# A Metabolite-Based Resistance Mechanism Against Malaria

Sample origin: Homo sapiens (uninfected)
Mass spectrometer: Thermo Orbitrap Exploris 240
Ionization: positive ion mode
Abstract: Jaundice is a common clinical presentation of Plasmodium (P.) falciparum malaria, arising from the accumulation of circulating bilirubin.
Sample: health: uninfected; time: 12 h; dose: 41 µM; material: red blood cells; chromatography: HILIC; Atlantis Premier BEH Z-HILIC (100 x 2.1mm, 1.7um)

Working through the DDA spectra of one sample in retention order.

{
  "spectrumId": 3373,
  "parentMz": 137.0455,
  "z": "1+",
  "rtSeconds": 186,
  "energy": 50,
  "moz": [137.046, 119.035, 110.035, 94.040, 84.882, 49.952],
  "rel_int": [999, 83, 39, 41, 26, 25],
  "ion": ["C5H5N4O+ (precursor)", "C5H3N4+", "C4H4N3O+", "C4H4N3+", "", ""]
}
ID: Ion C5H5N4O+, likely [M+H]+ of C5H4N4O; structure open.
Possible structures for C5H4N4O [M+H]+ (probability): Hypoxanthine, Oc1ncnc2nc[nH]c12: 0.43; Allopurinol, Oc1ncnc2n[nH]cc12: 0.07; 2-Hydroxypurine, O=c1ncc2[nH]cnc2[nH]1: 0.06; not listed: 0.44

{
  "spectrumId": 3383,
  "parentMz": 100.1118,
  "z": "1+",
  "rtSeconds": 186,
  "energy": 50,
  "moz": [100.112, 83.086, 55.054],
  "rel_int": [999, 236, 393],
  "ion": ["C6H14N+ (precursor)", "C6H11+", "C4H7+"]
}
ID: Composition C6H14N+; not identified further.

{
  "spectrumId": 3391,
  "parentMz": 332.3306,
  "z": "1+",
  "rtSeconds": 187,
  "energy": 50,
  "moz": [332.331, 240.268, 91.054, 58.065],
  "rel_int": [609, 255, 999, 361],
  "ion": ["C23H42N+ (precursor)", "C16H34N+", "C7H7+", "C3H8N+"]
}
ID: Composition C23H42N+; not identified further. Likely class: Benzene and substituted derivatives.

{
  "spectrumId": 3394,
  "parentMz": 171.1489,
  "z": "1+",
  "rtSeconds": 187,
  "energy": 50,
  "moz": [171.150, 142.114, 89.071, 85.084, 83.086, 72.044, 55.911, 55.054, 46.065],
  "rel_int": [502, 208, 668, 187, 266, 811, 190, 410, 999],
  "ion": ["C9H19N2O+ (precursor)", "", "C3H9N2O+", "", "C6H11+ (*C1CCCCC1)", "C3H6NO+", "", "C4H7+", "C2H8N+"]
}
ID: 3-Cyclohexyl-1,1-dimethylurea, CN(C)C(=O)NC1CCCCC1; C9H18N2O, [M+H]+. No standard was run.
Possible structures for C9H18N2O [M+H]+ (probability): 3-Cyclohexyl-1,1-dimethylurea, CN(C)C(=O)NC1CCCCC1: 0.91; not listed: 0.09

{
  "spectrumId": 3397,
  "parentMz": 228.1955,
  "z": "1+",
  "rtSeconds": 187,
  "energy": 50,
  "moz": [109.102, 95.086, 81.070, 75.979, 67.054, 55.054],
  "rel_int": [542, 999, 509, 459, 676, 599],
  "ion": ["C8H13+", "C7H11+", "C6H9+", "", "C5H7+", "C4H7+"]
}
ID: Composition C13H26NO2+; not identified further.

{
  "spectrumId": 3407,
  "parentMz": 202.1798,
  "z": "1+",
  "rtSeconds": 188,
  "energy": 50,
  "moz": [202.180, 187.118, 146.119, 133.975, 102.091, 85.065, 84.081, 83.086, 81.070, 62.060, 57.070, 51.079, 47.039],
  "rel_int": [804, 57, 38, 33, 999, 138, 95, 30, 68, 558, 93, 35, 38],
  "ion": ["C11H24NO2+ (precursor)", "", "", "", "C5H12NO+", "C5H9O+", "C5H10N+ tetrahydropyridinium (piperidine type)", "C6H11+", "C6H9+", "C2H8NO+", "C4H9+", "", ""]
}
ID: C11H23NO2, seen as [M+H]+. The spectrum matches 4-Hydroxy-1-(2-hydroxyethyl)-2,2,6,6-tetramethylpiperidine, CC1(C)CC(O)CC(C)(C)N1CCO (MSI level 2). Regioisomers cannot be ruled out by MS2.

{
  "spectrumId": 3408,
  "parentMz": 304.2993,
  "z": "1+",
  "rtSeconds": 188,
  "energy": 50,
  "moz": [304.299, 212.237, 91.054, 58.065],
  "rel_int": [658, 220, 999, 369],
  "ion": ["C21H38N+ (precursor)", "C14H30N+", "C7H7+", "C3H8N+"]
}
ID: [M]+ of C21H38N: Benzododecinium, CCCCCCCCCCCC[N+](C)(C)Cc1ccccc1, or an isomer much like it. Likely class: Benzene and substituted derivatives.
Possible structures for C21H38N [M]+ (probability): Benzododecinium, CCCCCCCCCCCC[N+](C)(C)Cc1ccccc1: 0.97; not listed: 0.03

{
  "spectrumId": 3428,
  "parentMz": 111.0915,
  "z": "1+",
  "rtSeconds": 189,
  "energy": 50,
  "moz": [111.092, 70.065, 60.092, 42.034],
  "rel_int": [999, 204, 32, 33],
  "ion": ["C6H11N2+ (precursor)", "C4H8N+", "", "C2H4N+"]
}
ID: Composition C6H11N2+; not identified further.

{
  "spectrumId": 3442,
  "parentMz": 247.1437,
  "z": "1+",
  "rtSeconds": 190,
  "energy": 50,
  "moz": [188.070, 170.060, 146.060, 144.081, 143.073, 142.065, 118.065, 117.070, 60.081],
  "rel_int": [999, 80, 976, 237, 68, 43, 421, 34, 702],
  "ion": ["C11H10NO2+", "C11H8NO+", "C9H8NO+", "C10H10N+", "", "C10H8N+", "C8H8N+ (*c1c[nH]c2ccccc12)", "C9H9+", "C3H10N+ protonated trimethylamine"]
}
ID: C14H18N2O2, seen as [M+H]+. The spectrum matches Hypaphorine, C[N+](C)(C)C(Cc1c[nH]c2ccccc12)C(=O)[O-] (MSI level 2). No standard was run, so an isomer is possible. (Organic acids and derivatives / Carboxylic acids and derivatives)

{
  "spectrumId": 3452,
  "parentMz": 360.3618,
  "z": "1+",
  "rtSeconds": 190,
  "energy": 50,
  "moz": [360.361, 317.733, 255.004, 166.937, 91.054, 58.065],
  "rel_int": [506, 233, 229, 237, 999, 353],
  "ion": ["C25H46N+ (precursor)", "", "", "", "C7H7+", "C3H8N+"]
}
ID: Composition C25H46N+; not identified further. Likely class: Benzene and substituted derivatives.

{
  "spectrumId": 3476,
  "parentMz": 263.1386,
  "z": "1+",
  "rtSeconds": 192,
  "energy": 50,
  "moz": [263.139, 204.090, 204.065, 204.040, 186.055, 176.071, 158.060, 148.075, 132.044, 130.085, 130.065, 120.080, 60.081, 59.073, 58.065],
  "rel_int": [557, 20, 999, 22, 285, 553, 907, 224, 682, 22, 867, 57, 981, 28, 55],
  "ion": ["C14H19N2O3+ (precursor)", "", "C11H10NO3+", "", "C11H8NO2+", "C10H10NO2+", "C10H8NO+", "C9H10NO+", "C8H6NO+", "", "C9H8N+", "C8H10N+", "C3H10N+", "", "C3H8N+"]
}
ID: Composition C14H19N2O3+; not identified further.

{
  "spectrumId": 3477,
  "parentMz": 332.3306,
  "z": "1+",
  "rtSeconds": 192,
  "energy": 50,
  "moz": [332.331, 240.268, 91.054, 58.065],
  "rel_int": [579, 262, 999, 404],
  "ion": ["C23H42N+ (precursor)", "C16H34N+", "C7H7+", "C3H8N+"]
}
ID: [M]+ of C23H42N: Benzyl-dimethyl-tetradecylammonium, CCCCCCCCCCCCCC[N+](C)(C)Cc1ccccc1, or an isomer much like it. Likely class: Benzene and substituted derivatives.
Possible structures for C23H42N [M]+ (probability): Benzyl-dimethyl-tetradecylammonium, CCCCCCCCCCCCCC[N+](C)(C)Cc1ccccc1: 0.97; not listed: 0.03

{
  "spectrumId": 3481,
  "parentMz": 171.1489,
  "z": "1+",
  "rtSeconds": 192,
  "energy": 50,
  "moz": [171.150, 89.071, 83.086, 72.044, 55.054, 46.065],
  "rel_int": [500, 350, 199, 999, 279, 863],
  "ion": ["C9H19N2O+ (precursor)", "C3H9N2O+", "C6H11+ (*C1CCCCC1)", "C3H6NO+", "C4H7+", "C2H8N+"]
}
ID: 3-Cyclohexyl-1,1-dimethylurea, CN(C)C(=O)NC1CCCCC1; C9H18N2O, [M+H]+. No standard was run.
Possible structures for C9H18N2O [M+H]+ (probability): 3-Cyclohexyl-1,1-dimethylurea, CN(C)C(=O)NC1CCCCC1: 0.92; not listed: 0.08

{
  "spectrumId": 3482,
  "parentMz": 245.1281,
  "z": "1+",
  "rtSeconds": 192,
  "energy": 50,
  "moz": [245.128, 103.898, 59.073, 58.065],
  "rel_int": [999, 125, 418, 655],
  "ion": ["C14H17N2O2+ (precursor)", "", "", "C3H8N+"]
}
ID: Composition C14H17N2O2+; not identified further.

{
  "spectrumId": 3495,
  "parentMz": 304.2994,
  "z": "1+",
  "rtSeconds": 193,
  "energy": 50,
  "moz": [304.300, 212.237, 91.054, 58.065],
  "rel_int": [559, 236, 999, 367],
  "ion": ["C21H38N+ (precursor)", "C14H30N+", "C7H7+", "C3H8N+"]
}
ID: Composition C21H38N+; not identified further. Likely class: Benzene and substituted derivatives.

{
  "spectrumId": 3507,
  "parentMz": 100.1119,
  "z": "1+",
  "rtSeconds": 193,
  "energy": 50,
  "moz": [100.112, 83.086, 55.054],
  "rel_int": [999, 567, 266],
  "ion": ["C6H14N+ (precursor)", "C6H11+", "C4H7+"]
}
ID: Composition C6H14N+; not identified further.

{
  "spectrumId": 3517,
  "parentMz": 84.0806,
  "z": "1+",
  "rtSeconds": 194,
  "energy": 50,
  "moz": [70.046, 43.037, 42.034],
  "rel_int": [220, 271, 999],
  "ion": ["", "", "C2H4N+"]
}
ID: Composition C5H10N+; not identified further. Possibly formed in the source.

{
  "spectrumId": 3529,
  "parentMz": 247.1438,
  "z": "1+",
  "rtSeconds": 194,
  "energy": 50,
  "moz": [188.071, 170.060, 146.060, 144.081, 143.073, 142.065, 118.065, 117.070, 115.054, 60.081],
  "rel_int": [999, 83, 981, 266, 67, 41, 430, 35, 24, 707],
  "ion": ["C11H10NO2+", "C11H8NO+", "C9H8NO+", "C10H10N+", "", "C10H8N+", "C8H8N+ (*c1c[nH]c2ccccc12)", "C9H9+", "C9H7+", "C3H10N+ protonated trimethylamine"]
}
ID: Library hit: Hypaphorine; C14H18N2O2; [M+H]+; C(Cc1c[nH]c2ccccc12)(C(=O)[O-])[N+](C)(C)C.

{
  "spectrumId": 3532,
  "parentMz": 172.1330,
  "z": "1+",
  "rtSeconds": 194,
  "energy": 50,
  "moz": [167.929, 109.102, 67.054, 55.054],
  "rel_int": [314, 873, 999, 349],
  "ion": ["", "C8H13+", "C5H7+", "C4H7+"]
}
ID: Composition C9H18NO2+; not identified further.

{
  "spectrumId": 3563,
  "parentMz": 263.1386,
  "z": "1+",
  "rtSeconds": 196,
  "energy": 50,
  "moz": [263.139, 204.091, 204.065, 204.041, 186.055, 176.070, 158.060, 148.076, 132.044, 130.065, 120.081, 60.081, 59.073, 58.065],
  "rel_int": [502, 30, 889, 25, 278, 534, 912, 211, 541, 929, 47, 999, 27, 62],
  "ion": ["C14H19N2O3+ (precursor)", "", "C11H10NO3+", "", "C11H8NO2+", "C10H10NO2+", "C10H8NO+", "C9H10NO+", "C8H6NO+", "C9H8N+", "C8H10N+", "C3H10N+", "", "C3H8N+"]
}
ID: Composition C14H19N2O3+; not identified further.
Possible structures for C14H18N2O3 [M]+ (probability): C[N+](C)(C)C(Cc1c[nH]c2ccc(O)cc12)C(=O)[O-]: 0.30; not listed: 0.70

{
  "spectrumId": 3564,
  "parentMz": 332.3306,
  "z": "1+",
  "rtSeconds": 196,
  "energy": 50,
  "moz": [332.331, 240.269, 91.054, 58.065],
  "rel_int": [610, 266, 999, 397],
  "ion": ["C23H42N+ (precursor)", "C16H34N+", "C7H7+", "C3H8N+"]
}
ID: Composition C23H42N+; not identified further. Likely class: Benzene and substituted derivatives.

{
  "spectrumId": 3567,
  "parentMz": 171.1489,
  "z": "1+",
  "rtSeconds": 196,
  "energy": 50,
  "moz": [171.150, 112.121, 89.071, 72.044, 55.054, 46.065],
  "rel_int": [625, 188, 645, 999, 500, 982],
  "ion": ["C9H19N2O+ (precursor)", "", "C3H9N2O+", "C3H6NO+", "C4H7+", "C2H8N+"]
}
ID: Ion C9H19N2O+, likely [M+H]+ of C9H18N2O; structure open.
Possible structures for C9H18N2O [M+H]+ (probability): 3-Cyclohexyl-1,1-dimethylurea, CN(C)C(=O)NC1CCCCC1: 0.19; not listed: 0.81

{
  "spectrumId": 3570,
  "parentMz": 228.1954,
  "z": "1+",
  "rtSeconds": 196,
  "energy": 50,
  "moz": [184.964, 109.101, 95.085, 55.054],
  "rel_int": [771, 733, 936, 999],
  "ion": ["", "C8H13+", "C7H11+", "C4H7+"]
}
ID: Composition C13H26NO2+; not identified further.

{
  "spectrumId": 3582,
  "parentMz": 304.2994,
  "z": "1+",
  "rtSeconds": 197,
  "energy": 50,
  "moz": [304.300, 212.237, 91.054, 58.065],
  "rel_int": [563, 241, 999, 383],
  "ion": ["C21H38N+ (precursor)", "C14H30N+", "C7H7+", "C3H8N+"]
}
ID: Composition C21H38N+; not identified further. Likely class: Benzene and substituted derivatives.

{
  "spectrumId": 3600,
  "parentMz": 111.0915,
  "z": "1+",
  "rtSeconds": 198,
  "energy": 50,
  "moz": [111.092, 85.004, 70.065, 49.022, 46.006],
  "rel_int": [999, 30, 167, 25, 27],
  "ion": ["C6H11N2+ (precursor)", "", "C4H8N+", "", ""]
}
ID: Composition C6H11N2+; not identified further.

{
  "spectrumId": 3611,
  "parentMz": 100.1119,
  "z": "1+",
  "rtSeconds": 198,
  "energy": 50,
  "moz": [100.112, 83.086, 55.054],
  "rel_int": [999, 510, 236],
  "ion": ["C6H14N+ (precursor)", "C6H11+", "C4H7+"]
}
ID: Composition C6H14N+; not identified further.

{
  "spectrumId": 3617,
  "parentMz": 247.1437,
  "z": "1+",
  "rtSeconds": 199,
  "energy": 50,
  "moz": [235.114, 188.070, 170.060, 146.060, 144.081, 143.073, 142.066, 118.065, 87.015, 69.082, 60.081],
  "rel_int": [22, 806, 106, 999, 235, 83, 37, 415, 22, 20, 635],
  "ion": ["", "C11H10NO2+", "C11H8NO+", "C9H8NO+", "C10H10N+", "", "C10H8N+", "C8H8N+ (*c1c[nH]c2ccccc12)", "", "", "C3H10N+ protonated trimethylamine"]
}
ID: Hypaphorine, C14H18N2O2, [M+H]+, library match (level 2). SMILES c1ccc2c(CC(C(=O)[O-])[N+](C)(C)C)c[nH]c2c1

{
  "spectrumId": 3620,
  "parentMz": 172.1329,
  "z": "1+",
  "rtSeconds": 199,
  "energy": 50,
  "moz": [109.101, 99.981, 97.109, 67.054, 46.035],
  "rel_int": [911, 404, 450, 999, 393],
  "ion": ["C8H13+", "", "", "C5H7+", ""]
}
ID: Composition C9H18NO2+; not identified further.

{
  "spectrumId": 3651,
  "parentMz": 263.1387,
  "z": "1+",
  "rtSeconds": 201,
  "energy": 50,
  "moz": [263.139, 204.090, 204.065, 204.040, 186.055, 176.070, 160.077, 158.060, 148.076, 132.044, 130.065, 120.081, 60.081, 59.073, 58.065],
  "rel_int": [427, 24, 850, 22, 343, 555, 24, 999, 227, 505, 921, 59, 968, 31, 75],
  "ion": ["C14H19N2O3+ (precursor)", "", "C11H10NO3+", "", "C11H8NO2+", "C10H10NO2+", "", "C10H8NO+", "C9H10NO+", "C8H6NO+", "C9H8N+", "C8H10N+", "C3H10N+", "", "C3H8N+"]
}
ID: Composition C14H19N2O3+; not identified further.
